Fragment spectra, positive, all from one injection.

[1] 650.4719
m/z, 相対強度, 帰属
57.0704, 18, C4H9+
69.0702, 8, C5H9+
71.0858, 15, C5H11+
78.9563, 3, 
81.0701, 25, C6H9+
83.0859, 17, C6H11+
85.1013, 16, C6H13+
95.0854, 25, C7H11+
97.1013, 22, C7H13+
109.1007, 12, C8H13+
111.1166, 8, C8H15+
123.1164, 17, C9H15+
137.1316, 5, C10H17+
184.0726, 64, C5H15NO4P+
184.9987, 4, 
211.2048, 14, C14H27O+
257.2949, 4, 
264.0906, 3, 
339.1054, 4, 
509.4556, 100, C32H61O4+
Interpretation: Ion formula C34H69NO8P+; adduct and structure open. Likely class: Glycerophospholipids. tR 20.7 min.

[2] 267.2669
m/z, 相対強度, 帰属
54.0254, 3, 
55.0549, 5, C4H7+
57.0704, 100, C4H9+
67.0546, 25, C5H7+
68.0351, 4, 
69.0702, 28, C5H9+
71.0859, 68, C5H11+
81.0700, 39, C6H9+
83.0857, 32, C6H11+
85.1013, 38, C6H13+
88.9584, 3, 
95.0856, 64, C7H11+
97.1014, 24, C7H13+
98.9843, 34, 
107.8865, 3, 
109.1013, 32, C8H13+
111.1167, 4, C8H15+
123.1167, 12, C9H15+
137.1320, 4, 
162.9887, 3, 
186.0044, 4, 
220.9050, 5, 
Interpretation: Ion formula C18H35O+; adduct and structure open. Likely class: Fatty Acyls. tR 21.4 min.

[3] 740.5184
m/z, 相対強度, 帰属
57.0704, 4, C4H9+
67.0546, 7, C5H7+
67.9014, 5, 
81.0701, 17, C6H9+
83.0857, 7, C6H11+
95.0856, 41, C7H11+
97.0648, 8, C6H9O+
97.1013, 6, C7H13+
107.0854, 5, C8H11+
109.1011, 29, C8H13+
121.1009, 14, C9H13+
123.1165, 15, C9H15+
129.0541, 13, C6H9O3+
147.1164, 4, C11H15+
161.1317, 16, C12H17+
163.1474, 5, C12H19+
175.1477, 4, C13H19+
184.0728, 100, C5H15NO4P+
189.1628, 5, C14H21+
245.2255, 21, C18H29+
337.2721, 51, C21H37O3+
599.4976, 18, 
Interpretation: Ion formula C41H75NO8P+; adduct and structure open. Likely class: Glycerophospholipids. tR 21.0 min.

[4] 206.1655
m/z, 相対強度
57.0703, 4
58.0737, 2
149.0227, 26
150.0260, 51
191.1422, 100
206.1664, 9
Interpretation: Unassigned. tR 21.5 min.

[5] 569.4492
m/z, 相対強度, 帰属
70.0655, 27, C4H8N+
95.0854, 2, 
97.1010, 2, 
115.0864, 100, C5H11N2O+
116.0706, 10, C5H10NO2+
151.1444, 2, 
237.2209, 5, C16H29O+
297.2163, 4, 
333.2881, 15, C21H37N2O+
351.2994, 31, C21H39N2O2+
352.2823, 9, 
356.1922, 2, 
369.3106, 16, C21H41N2O3+
505.3232, 3, 
551.4397, 5, C32H59N2O5+ (H2O lost)
Interpretation: C32H61N2O6+ fits the precursor and fragments; [M+H]+ of C32H60N2O6. Structure not assigned. tR 21.4 min.

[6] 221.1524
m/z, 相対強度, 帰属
57.0704, 100, C4H9+
58.0737, 1, 
59.0496, 1, 
66.8881, 3, 
98.0835, 1, 
105.0701, 1, 
109.1012, 2, 
119.0851, 2, 
137.0597, 2, 
137.0952, 2, 
137.8974, 1, 
147.0798, 3, 
151.0745, 4, C9H11O2+ (C5H10 lost)
165.0904, 21, C10H13O2+ (C4H8 lost)
169.8249, 1, 
175.1471, 1, 
193.1582, 1, 
203.1419, 1, 
221.1523, 18, C14H21O2+ (precursor)
Interpretation: Ion formula C14H21O2+; adduct and structure open. tR 21.4 min.

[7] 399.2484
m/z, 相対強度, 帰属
55.0548, 29, C4H7+
57.0704, 100, C4H9+
66.9333, 21, 
83.0858, 56, C6H11+
85.1012, 4, 
91.1122, 4, 
95.0854, 3, 
98.9840, 8, H4O4P+
101.0961, 65, C6H13O+
124.9997, 7, C2H6O4P+
143.0099, 21, C2H8O5P+
144.8339, 3, 
199.0723, 73, C6H16O5P+
245.2873, 4, 
305.8355, 4, 
Interpretation: [M+H]+ of Tri(butoxyethyl)phosphate (C18H39O7P); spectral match. CCCCOCCOP(=O)(OCCOCCCC)OCCOCCCC. (Organic acids and derivatives > Organic phosphoric acids and derivatives). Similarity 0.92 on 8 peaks. tR 20.6 min.

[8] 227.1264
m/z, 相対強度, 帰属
83.0859, 1, 
89.0598, 29, C4H9O2+
93.0699, 18, C7H9+
95.0491, 3, 
103.0541, 1, 
109.1009, 1, 
113.9633, 6, 
121.0645, 100, C8H9O+
133.0856, 3, 
139.0749, 1, 
147.0796, 1, 
165.0905, 15, C10H13O2+ (C2H6O2 lost)
209.1514, 1, 
Interpretation: Ion formula C12H19O4+; adduct and structure open. Likely class: Phenol ethers. tR 20.6 min.

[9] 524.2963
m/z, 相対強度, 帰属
55.9361, 3, 
57.0704, 13, C4H9+
67.0797, 5, 
67.0829, 7, 
69.0703, 6, C5H9+
71.0858, 17, C5H11+
81.0700, 16, C6H9+
83.0858, 8, C6H11+
85.0286, 46, C4H5O2+
85.1014, 8, C6H13+
95.0856, 20, C7H11+
97.1009, 6, C7H13+
109.1011, 13, C8H13+
111.1166, 6, C8H15+
177.1311, 3, 
184.0725, 12, C5H15NO4P+
214.7807, 3, 
299.2582, 4, C18H35O3+
383.2776, 100, C22H39O5+
493.7766, 4, 
513.1168, 3, 
Interpretation: Ion formula C24H47NO9P+; adduct and structure open. Likely class: Glycerophospholipids. tR 21.4 min.

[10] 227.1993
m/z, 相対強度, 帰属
55.0548, 31, C4H7+
57.0704, 39, C4H9+
67.0546, 6, C5H7+
69.0702, 79, C5H9+
71.0859, 18, C5H11+
81.0700, 6, C6H9+
83.0857, 100, C6H11+
85.1013, 18, C6H13+
87.0807, 14, C5H11O+
95.0852, 7, C7H11+
97.1012, 66, C7H13+
107.0857, 5, C8H11+
109.1008, 12, C8H13+
111.1166, 75, C8H15+
121.1011, 6, C9H13+
125.1321, 37, C9H17+
135.1156, 13, 
163.9398, 5, 
181.1946, 13, C13H25+ (CH2O2 lost)
191.1793, 7, C14H23+ (2 H2O lost)
209.1893, 7, C14H25O+ (H2O lost)
227.1999, 28, C14H27O2+ (precursor)
Interpretation: Likely formula C14H26O2 ([M+H]+, ion C14H27O2+). tR 21.3 min.

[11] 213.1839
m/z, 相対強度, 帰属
55.0548, 29, C4H7+
57.0705, 39, C4H9+
69.0703, 80, C5H9+
71.0860, 32, C5H11+
81.0700, 35, C6H9+
83.0856, 70, C6H11+
85.1013, 10, C6H13+
93.0700, 17, C7H9+
95.0856, 46, C7H11+
97.0647, 18, C6H9O+
97.1012, 78, C7H13+
107.0854, 28, C8H11+
109.1009, 25, C8H13+
111.0802, 20, C7H11O+
111.1168, 40, C8H15+
121.1007, 39, 
125.0956, 33, C8H13O+ (C5H12O lost)
130.9321, 10, 
135.1165, 24, C10H15+ (C3H10O2 lost)
139.1109, 18, C9H15O+ (C4H10O lost)
177.1630, 100, C13H21+ (2 H2O lost)
195.1738, 69, C13H23O+ (H2O lost)
Interpretation: Ion formula C13H25O2+; adduct and structure open. tR 20.8 min.
Candidates, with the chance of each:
  0.04 13-Hydroxytridecanoic acid, O=C(O)CCCCCCCCCCCCO as [M+H-H2O]+
  0.04 delta-Tridecalactone, CCCCCCCCC1CCCC(=O)O1 as [M+H]+
  0.03 8-hydroxytridecanoic acid, CCCCCC(O)CCCCCCC(=O)O as [M+H-H2O]+
  0.89 not listed

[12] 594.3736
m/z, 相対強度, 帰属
57.0704, 6, C4H9+
67.0547, 9, C5H7+
69.0703, 2, 
71.0860, 3, 
81.0702, 7, C6H9+
83.0857, 3, 
85.1012, 2, 
86.0967, 2, 
95.0856, 9, C7H11+
97.1011, 3, 
104.0707, 2, 
109.1010, 30, C8H13+
111.1170, 3, 
123.1162, 3, 
155.1064, 8, C9H15O2+
173.1166, 14, C9H17O3+
180.1379, 3, 
184.0726, 100, C5H15NO4P+
229.1438, 2, 
334.1393, 2, 
453.3555, 67, C27H49O5+
467.5630, 2, 
Interpretation: Ion formula C29H57NO9P+; adduct and structure open. Likely class: Glycerophospholipids. tR 21.6 min.

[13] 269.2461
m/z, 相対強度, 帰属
55.0548, 6, C4H7+
57.0704, 10, C4H9+
69.0704, 70, C5H9+
81.0701, 19, C6H9+
83.0857, 30, C6H11+
85.0652, 10, C5H9O+
95.0857, 40, C7H11+
97.1011, 24, C7H13+
107.0855, 8, C8H11+
109.1010, 100, C8H13+
111.1167, 31, C8H15+
121.1010, 27, C9H13+
123.1165, 87, C9H15+
127.1112, 29, C8H15O+
135.1163, 23, C10H15+
137.1319, 43, C10H17+
149.1322, 35, 
151.1474, 20, C11H19+
163.1482, 20, 
177.1625, 7, 
191.1788, 44, C14H23+ (C3H10O2 lost)
233.2249, 9, 
Interpretation: Likely formula C17H32O2 ([M+H]+, ion C17H33O2+). tR 21.0 min.
Candidates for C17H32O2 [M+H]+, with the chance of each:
  0.16 CC(O)CC1C(C)(O)CCC2C(C)(C)CCCC21C
  0.84 not listed

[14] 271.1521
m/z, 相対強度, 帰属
89.0598, 47, C4H9O2+
91.0545, 1, 
93.0700, 11, C7H9+
113.0961, 2, 
119.0488, 2, 
121.0645, 100, C8H9O+
133.0854, 11, C6H13O3+
147.0798, 4, C10H11O+
165.0903, 22, C10H13O2+
209.1174, 2, 
271.1507, 6, C14H23O5+ (precursor)
Interpretation: Ion formula C14H23O5+; adduct and structure open. Likely class: Phenol ethers. May be an in-source fragment. tR 20.5 min.

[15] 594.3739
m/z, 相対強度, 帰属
57.0705, 3, 
66.9518, 8, 
67.0547, 11, C5H7+
69.0703, 3, 
71.0859, 2, 
81.0699, 5, C6H9+
83.0858, 3, 
85.1017, 2, 
86.0967, 3, 
95.0856, 10, C7H11+
97.1016, 3, 
109.1010, 26, C8H13+
111.1165, 2, 
123.1171, 2, 
151.1481, 2, 
155.1061, 7, C9H15O2+
173.1165, 14, C9H17O3+
184.0725, 100, C5H15NO4P+
198.1487, 4, 
229.1423, 3, 
434.7495, 2, 
453.3551, 75, C27H49O5+
Interpretation: Ion formula C29H57NO9P+; adduct and structure open. Likely class: Glycerophospholipids. tR 21.2 min.

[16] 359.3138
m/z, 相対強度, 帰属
54.0020, 3, 
55.0546, 4, C4H7+
57.0339, 7, C3H5O+
57.0705, 100, C4H9+
67.0546, 16, C5H7+
69.0702, 26, C5H9+
71.0859, 86, C5H11+
75.0442, 3, C3H7O2+
81.0701, 42, C6H9+
83.0857, 32, C6H11+
85.1014, 55, C6H13+
95.0856, 61, C7H11+
97.1011, 33, C7H13+
99.1171, 3, C7H15+
109.1011, 45, C8H13+
111.1166, 17, C8H15+
123.1165, 14, C9H15+
137.1316, 6, C10H17+
236.0217, 3, 
285.2780, 7, 
341.3036, 47, C21H41O3+ (H2O lost)
Interpretation: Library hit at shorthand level: MG 18:0 | C21H42O4 | [M+H]+. Branching and the place of the chain on the backbone are not determined. Belongs to monoacylglycerol. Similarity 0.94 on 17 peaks. tR 21.5 min.

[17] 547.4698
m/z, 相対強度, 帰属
55.0548, 36, C4H7+
57.0703, 30, C4H9+
67.0547, 64, C5H7+
69.0703, 84, C5H9+
71.0859, 32, C5H11+
79.0544, 20, C6H7+
81.0701, 99, C6H9+
83.0857, 71, C6H11+
93.0699, 22, C7H9+
95.0856, 100, C7H11+
97.1012, 54, C7H13+
107.0855, 32, C8H11+
109.1011, 46, C8H13+
111.1168, 23, C8H15+
121.1009, 66, C9H13+
123.1164, 25, C9H15+
135.1165, 48, C10H15+
137.1318, 10, C10H17+
149.1321, 22, C11H17+
219.2103, 16, C16H27+
237.2207, 18, C16H29O+
547.4672, 26, C35H63O4+ (precursor)
Interpretation: Ion formula C35H63O4+; adduct and structure open. Likely class: Glycerolipids. tR 21.4 min.

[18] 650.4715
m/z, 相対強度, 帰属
57.0704, 22, C4H9+
67.0546, 3, 
69.0703, 11, C5H9+
71.0859, 19, C5H11+
81.0702, 18, C6H9+
83.0858, 14, C6H11+
85.1018, 11, C6H13+
85.1060, 2, 
95.0856, 25, C7H11+
97.1013, 16, C7H13+
109.1010, 18, C8H13+
111.1166, 13, C8H15+
123.1166, 16, C9H15+
125.1321, 2, 
137.1317, 8, C10H17+
151.1473, 3, 
184.0727, 57, C5H15NO4P+
211.2052, 12, C14H27O+
225.2227, 2, 
268.2632, 3, 
299.2564, 2, 
509.4550, 100, C32H61O4+
Interpretation: Ion formula C34H69NO8P+; adduct and structure open. Likely class: Glycerophospholipids. tR 21.4 min.

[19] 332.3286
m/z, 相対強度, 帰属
58.0656, 4, C3H8N+
91.0543, 15, C7H7+
98.9842, 1, 
240.2677, 18, C16H34N+ (C7H8 lost)
332.3297, 100, C23H42N+ (precursor)
Interpretation: [M]+ of C23H42N: Benzyl-dimethyl-tetradecylammonium, CCCCCCCCCCCCCC[N+](C)(C)Cc1ccccc1, or an isomer much like it. Likely class: Benzene and substituted derivatives. tR 21.1 min.
Candidates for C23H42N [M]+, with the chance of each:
  0.96 Benzyl-dimethyl-tetradecylammonium, CCCCCCCCCCCCCC[N+](C)(C)Cc1ccccc1
  0.04 not listed

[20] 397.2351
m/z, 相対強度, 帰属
57.0704, 44, C4H9+
71.0858, 38, C5H11+
81.0700, 69, C6H9+
83.0857, 59, C6H11+
95.0856, 100, C7H11+
107.0853, 39, C8H11+
109.1012, 86, C8H13+
119.0852, 43, C9H11+
121.1007, 52, C9H13+
123.1167, 75, C9H15+
133.1007, 46, C10H13+
135.1166, 85, C10H15+
137.1321, 88, C10H17+
147.1163, 59, C11H15+
149.1317, 59, C11H17+
161.1319, 38, C12H17+
189.1630, 47, C14H21+
217.1946, 45, C16H25+
231.2096, 61, C17H27+
243.2104, 66, C18H27+
259.2409, 46, 
285.2570, 43, 
Interpretation: Ion formula probably C25H33O4+. tR 20.6 min.

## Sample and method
Sample origin: Erythrobacter vulgaris
Acquired on: Q Exactive Plus
Preparation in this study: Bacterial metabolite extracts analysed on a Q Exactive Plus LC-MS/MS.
Setting: Wadden Sea isolate
Material: bacterial metabolite extract
Dataset: microbeMASST submission MPI Bremen
